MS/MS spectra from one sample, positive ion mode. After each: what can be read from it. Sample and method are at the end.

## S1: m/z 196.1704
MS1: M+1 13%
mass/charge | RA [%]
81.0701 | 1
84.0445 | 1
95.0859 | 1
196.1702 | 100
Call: Composition C12H22NO+; not identified further. RT 4.5 min. CE 30.
Annotated peaks: 196.1702 C12H22NO+ precursor; 95.0859 C7H11+; 84.0445 C4H6NO+; 81.0701 C6H9+

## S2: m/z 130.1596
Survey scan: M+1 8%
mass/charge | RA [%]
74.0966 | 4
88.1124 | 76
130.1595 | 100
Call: Composition C8H20N+; not identified further. RT 4.3 min. CE 30.
Annotated peaks: 130.1595 C8H20N+ precursor; 88.1124 C5H14N+ loss of C3H6; 74.0966 C4H12N+ loss of C4H8

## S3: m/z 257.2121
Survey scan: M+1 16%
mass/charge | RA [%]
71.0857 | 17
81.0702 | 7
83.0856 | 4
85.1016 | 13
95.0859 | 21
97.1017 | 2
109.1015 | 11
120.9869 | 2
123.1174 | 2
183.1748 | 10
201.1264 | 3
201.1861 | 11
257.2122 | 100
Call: Composition C15H29O3+; not identified further. RT 4.4 min. CE 30.
Annotated peaks: 257.2122 C15H29O3+ precursor; 201.1861 C12H25O2+ loss of C3H4O; 183.1748 C12H23O+ loss of C3H6O2; 123.1174 C9H15+; 109.1015 C8H13+; 97.1017 C7H13+; 95.0859 C7H11+; 85.1016 C6H13+; 83.0856 C6H11+; 81.0702 C6H9+; 71.0857 C5H11+

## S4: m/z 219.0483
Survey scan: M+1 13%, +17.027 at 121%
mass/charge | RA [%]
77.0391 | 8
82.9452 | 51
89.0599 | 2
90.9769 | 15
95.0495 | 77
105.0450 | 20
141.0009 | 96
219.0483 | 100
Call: Best structure, with high confidence: Diphenylsulfone, O=S(=O)(c1ccccc1)c1ccccc1 (C12H10O2S, [M+H]+). Likely class: Benzene and substituted derivatives. RT 4.5 min. CE 30.
Ranked candidates for C12H10O2S [M+H]+: Diphenylsulfone, O=S(=O)(c1ccccc1)c1ccccc1: 0.91; something else: 0.09
Annotated peaks: 219.0483 C12H11O2S+ precursor; 141.0009 C6H5O2S+ loss of C6H6; 95.0495 C6H7O+; 77.0391 C6H5+ phenyl

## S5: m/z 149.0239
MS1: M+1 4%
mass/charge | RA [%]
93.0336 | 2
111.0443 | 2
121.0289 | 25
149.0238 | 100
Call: Composition C8H5O3+; not identified further. May be an in-source fragment. RT 4.5 min. CE 30.
Annotated peaks: 149.0238 C8H5O3+ precursor; 121.0289 C7H5O2+ loss of CO; 93.0336 C6H5O+ loss of C2O2

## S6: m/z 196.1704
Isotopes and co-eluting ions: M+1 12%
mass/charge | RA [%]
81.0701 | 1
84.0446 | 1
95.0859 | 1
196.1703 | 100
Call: Composition C12H22NO+; not identified further. RT 4.5 min. CE 30.
Annotated peaks: 196.1703 C12H22NO+ precursor; 95.0859 C7H11+; 84.0446 C4H6NO+; 81.0701 C6H9+

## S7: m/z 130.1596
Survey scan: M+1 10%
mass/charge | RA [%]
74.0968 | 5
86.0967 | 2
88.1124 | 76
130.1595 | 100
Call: Composition C8H20N+; not identified further. RT 4.4 min. CE 30.
Annotated peaks: 130.1595 C8H20N+ precursor; 88.1124 C5H14N+ loss of C3H6; 74.0968 C4H12N+ loss of C4H8

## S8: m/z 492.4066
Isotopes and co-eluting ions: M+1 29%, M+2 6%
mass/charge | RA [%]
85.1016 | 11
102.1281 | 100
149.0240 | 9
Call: Ion formula probably C30H54NO4+. RT 4.4 min. CE 30.
Annotated peaks: 149.0240 C8H5O3+; 85.1016 C6H13+

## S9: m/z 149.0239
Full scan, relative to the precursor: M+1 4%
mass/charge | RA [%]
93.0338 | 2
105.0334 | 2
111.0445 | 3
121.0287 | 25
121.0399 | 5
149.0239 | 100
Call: Composition C8H5O3+; not identified further. May be an in-source fragment. RT 4.4 min. CE 30.
Annotated peaks: 149.0239 C8H5O3+ precursor; 121.0287 C7H5O2+ loss of CO; 105.0334 C7H5O+ loss of CO2; 93.0338 C6H5O+ loss of C2O2

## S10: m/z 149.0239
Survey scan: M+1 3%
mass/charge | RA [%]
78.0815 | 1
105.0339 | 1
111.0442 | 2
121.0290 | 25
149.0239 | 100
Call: Composition C8H5O3+; not identified further. May be an in-source fragment. RT 4.4 min. CE 30.
Annotated peaks: 149.0239 C8H5O3+ precursor; 121.0290 C7H5O2+ loss of CO; 105.0339 C7H5O+ loss of CO2

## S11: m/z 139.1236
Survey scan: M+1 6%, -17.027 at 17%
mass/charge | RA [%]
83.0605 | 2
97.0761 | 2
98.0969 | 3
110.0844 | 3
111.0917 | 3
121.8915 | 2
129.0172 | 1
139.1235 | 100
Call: Composition C8H15N2+; not identified further. RT 4.5 min. CE 30.
Annotated peaks: 139.1235 C8H15N2+ precursor; 111.0917 C6H11N2+ loss of C2H4; 98.0969 C6H12N+ loss of C2H3N; 97.0761 C5H9N2+ loss of C3H6; 83.0605 C4H7N2+ loss of C4H8

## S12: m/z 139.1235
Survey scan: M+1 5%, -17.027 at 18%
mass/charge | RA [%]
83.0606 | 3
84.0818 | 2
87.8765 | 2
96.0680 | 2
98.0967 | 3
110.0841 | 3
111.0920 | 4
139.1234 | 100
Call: Composition C8H15N2+; not identified further. RT 4.4 min. CE 30.
Annotated peaks: 139.1234 C8H15N2+ precursor; 111.0920 C6H11N2+ loss of C2H4; 98.0967 C6H12N+ loss of C2H3N; 84.0818 C5H10N+ loss of C3H5N; 83.0606 C4H7N2+ loss of C4H8

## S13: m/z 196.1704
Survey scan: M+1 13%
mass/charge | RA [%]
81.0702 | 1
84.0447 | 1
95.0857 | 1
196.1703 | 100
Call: Composition C12H22NO+; not identified further. RT 4.4 min. CE 30.
Annotated peaks: 196.1703 C12H22NO+ precursor; 95.0857 C7H11+; 84.0447 C4H6NO+; 81.0702 C6H9+

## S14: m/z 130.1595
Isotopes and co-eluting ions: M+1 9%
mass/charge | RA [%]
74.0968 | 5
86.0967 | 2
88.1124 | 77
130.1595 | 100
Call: Composition C8H20N+; not identified further. Likely class: Organonitrogen compounds. RT 4.4 min. CE 30.
Annotated peaks: 130.1595 C8H20N+ precursor; 88.1124 C5H14N+ loss of C3H6; 74.0968 C4H12N+ loss of C4H8

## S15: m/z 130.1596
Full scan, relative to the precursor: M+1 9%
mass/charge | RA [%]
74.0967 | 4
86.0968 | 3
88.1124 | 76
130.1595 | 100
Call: Composition C8H20N+; not identified further. Likely class: Organonitrogen compounds. RT 4.5 min. CE 30.
Annotated peaks: 130.1595 C8H20N+ precursor; 88.1124 C5H14N+ loss of C3H6; 74.0967 C4H12N+ loss of C4H8

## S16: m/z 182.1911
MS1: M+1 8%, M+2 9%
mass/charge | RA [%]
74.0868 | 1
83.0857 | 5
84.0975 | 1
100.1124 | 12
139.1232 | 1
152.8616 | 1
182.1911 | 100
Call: Composition C12H24N+; not identified further. RT 4.4 min. CE 30.
Annotated peaks: 182.1911 C12H24N+ precursor; 100.1124 C6H14N+ loss of C6H10; 83.0857 C6H11+ loss of C6H13N

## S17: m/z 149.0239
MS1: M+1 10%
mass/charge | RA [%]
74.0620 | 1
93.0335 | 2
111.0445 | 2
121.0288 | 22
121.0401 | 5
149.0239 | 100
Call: Composition C8H5O3+; not identified further. May be an in-source fragment. RT 4.5 min. CE 30.
Annotated peaks: 149.0239 C8H5O3+ precursor; 121.0288 C7H5O2+ loss of CO; 93.0335 C6H5O+ loss of C2O2

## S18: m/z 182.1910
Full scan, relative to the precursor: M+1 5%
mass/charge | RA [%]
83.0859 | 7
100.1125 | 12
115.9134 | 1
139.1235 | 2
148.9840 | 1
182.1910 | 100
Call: Composition C12H24N+; not identified further. RT 4.5 min. CE 30.
Annotated peaks: 182.1910 C12H24N+ precursor; 100.1125 C6H14N+ loss of C6H10; 83.0859 C6H11+ loss of C6H13N

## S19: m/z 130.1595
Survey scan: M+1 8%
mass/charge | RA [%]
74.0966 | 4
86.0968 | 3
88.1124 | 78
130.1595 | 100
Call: Composition C8H20N+; not identified further. RT 4.5 min. CE 30.
Annotated peaks: 130.1595 C8H20N+ precursor; 88.1124 C5H14N+ loss of C3H6; 74.0966 C4H12N+ loss of C4H8

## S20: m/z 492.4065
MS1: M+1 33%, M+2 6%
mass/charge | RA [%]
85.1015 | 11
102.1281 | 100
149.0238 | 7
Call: Ion formula probably C30H54NO4+. RT 4.5 min. CE 30.
Annotated peaks: 149.0238 C8H5O3+; 85.1015 C6H13+

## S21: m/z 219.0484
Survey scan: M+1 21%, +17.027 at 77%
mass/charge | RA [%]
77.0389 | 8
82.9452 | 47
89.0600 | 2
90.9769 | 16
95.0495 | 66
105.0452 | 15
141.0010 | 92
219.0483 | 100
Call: Best structure, with high confidence: Diphenylsulfone, O=S(=O)(c1ccccc1)c1ccccc1 (C12H10O2S, [M+H]+). Likely class: Benzene and substituted derivatives. RT 4.4 min. CE 30.
Ranked candidates for C12H10O2S [M+H]+: Diphenylsulfone, O=S(=O)(c1ccccc1)c1ccccc1: 0.91; something else: 0.09
Annotated peaks: 219.0483 C12H11O2S+ precursor; 141.0010 C6H5O2S+ loss of C6H6; 95.0495 C6H7O+; 77.0389 C6H5+ phenyl

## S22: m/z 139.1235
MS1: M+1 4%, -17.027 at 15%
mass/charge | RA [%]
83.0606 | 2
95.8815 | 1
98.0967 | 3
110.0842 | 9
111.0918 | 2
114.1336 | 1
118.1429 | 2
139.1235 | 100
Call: Composition C8H15N2+; not identified further. RT 4.5 min. CE 30.
Annotated peaks: 139.1235 C8H15N2+ precursor; 111.0918 C6H11N2+ loss of C2H4; 98.0967 C6H12N+ loss of C2H3N; 83.0606 C4H7N2+ loss of C4H8

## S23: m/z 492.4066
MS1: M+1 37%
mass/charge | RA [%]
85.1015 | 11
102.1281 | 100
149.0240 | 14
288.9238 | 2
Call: Ion formula probably C30H54NO4+. RT 4.4 min. CE 30.
Annotated peaks: 149.0240 C8H5O3+; 85.1015 C6H13+

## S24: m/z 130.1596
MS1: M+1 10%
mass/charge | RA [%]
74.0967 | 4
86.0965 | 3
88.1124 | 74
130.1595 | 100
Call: Composition C8H20N+; not identified further. RT 4.5 min. CE 30.
Annotated peaks: 130.1595 C8H20N+ precursor; 88.1124 C5H14N+ loss of C3H6; 86.0965 C5H12N+ loss of C3H8; 74.0967 C4H12N+ loss of C4H8

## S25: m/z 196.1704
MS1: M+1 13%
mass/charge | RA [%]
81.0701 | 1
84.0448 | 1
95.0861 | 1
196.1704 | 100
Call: Composition C12H22NO+; not identified further. RT 4.5 min. CE 30.
Annotated peaks: 196.1704 C12H22NO+ precursor; 95.0861 C7H11+; 84.0448 C4H6NO+; 81.0701 C6H9+

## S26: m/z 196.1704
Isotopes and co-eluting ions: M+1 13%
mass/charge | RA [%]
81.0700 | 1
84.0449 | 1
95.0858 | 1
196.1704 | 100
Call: Composition C12H22NO+; not identified further. RT 4.4 min. CE 30.
Annotated peaks: 196.1704 C12H22NO+ precursor; 95.0858 C7H11+; 84.0449 C4H6NO+; 81.0700 C6H9+

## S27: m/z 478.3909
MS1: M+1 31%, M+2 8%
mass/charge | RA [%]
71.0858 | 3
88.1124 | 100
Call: Ion formula probably C29H52NO4+. RT 4.4 min. CE 30.
Annotated peaks: 88.1124 C5H14N+

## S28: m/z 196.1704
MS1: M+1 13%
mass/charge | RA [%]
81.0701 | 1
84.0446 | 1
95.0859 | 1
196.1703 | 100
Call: Composition C12H22NO+; not identified further. RT 4.4 min. CE 30.
Annotated peaks: 196.1703 C12H22NO+ precursor; 95.0859 C7H11+; 84.0446 C4H6NO+; 81.0701 C6H9+

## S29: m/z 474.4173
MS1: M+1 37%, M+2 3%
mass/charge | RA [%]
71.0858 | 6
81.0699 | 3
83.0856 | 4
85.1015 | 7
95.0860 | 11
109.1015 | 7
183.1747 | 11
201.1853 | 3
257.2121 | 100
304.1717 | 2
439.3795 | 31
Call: Lipid: DG 12:0_12:0 (C27H52O5, [M+NH4]+). Branching and the place of the chain on the backbone are not determined. RT 4.3 min. CE 30.
Annotated peaks: 439.3795 C27H51O4+ loss of H2O + NH3; 257.2121 C15H29O3+; 183.1747 C12H23O+; 109.1015 C8H13+; 95.0860 C7H11+; 85.1015 C6H13+; 71.0858 C5H11+

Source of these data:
Organism or sample type: Homo sapiens
Mass spectrometer: Thermo Q Exactive Plus Orbitrap
Method: CSH, positive mode
Time: time point 18
Material: jejunum lumen supernatant
Sample metadata: factor: Time point 18
Study: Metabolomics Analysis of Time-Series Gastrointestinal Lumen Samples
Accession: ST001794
